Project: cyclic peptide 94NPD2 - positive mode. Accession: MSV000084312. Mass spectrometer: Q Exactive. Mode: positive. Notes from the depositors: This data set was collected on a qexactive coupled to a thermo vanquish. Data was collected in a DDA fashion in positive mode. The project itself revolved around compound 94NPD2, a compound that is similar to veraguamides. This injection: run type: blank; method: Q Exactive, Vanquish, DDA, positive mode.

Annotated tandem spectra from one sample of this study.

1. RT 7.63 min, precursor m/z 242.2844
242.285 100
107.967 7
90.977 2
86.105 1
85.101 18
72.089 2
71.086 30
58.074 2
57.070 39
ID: The ion is C16H36N+. Class: Organonitrogen compounds. Estimated probability 1.00.
Fragment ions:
242.285: C16H36N+ (precursor)
85.101: C6H13+
71.086: C5H11+
57.070: C4H9+

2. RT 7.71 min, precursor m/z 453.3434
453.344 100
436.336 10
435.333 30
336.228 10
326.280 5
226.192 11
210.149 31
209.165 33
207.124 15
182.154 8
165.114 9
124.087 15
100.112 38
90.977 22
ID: The ion is C24H45N4O4+. Class: Lactams. Estimated probability 0.97.
Fragment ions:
453.344: C24H45N4O4+ (precursor)
435.333: C24H43N4O3+
336.228: C18H30N3O3+
326.280: C18H36N3O2+
226.192: C12H24N3O+
210.149: C12H20NO2+
209.165: C12H21N2O+
207.124: C10H15N4O+
182.154: C11H20NO+
124.087: C6H10N3+
100.112: C6H14N+

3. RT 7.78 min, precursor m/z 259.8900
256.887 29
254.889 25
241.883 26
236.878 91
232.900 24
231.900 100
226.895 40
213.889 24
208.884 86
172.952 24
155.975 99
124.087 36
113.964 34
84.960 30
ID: No annotation.

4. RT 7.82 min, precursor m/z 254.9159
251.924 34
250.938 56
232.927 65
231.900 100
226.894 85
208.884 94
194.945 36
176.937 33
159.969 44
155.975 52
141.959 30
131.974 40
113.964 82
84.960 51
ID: Unassigned.

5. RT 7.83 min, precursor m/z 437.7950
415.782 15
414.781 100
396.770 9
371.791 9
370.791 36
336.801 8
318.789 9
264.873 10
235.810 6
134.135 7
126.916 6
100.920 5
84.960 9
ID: Not annotated.

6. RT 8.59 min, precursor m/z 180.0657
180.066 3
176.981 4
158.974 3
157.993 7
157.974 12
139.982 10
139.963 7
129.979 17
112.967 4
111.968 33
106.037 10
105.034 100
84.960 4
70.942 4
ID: The ion is C9H10NO3+. Class: Benzene and substituted derivatives. Estimated probability 1.00.
Fragment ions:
180.066: C9H10NO3+ (precursor)
105.034: C7H5O+

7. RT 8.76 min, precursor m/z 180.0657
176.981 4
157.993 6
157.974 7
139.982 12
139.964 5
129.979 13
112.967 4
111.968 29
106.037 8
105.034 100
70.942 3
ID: The ion is C9H10NO3+. Class: Benzene and substituted derivatives. Estimated probability 1.00.
Fragment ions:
105.034: C7H5O+

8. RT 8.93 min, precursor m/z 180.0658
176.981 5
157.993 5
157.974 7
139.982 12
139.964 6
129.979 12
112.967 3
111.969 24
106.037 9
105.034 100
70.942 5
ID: The ion is C9H10NO3+. Estimated probability 1.00.
Fragment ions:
105.034: C7H5O+
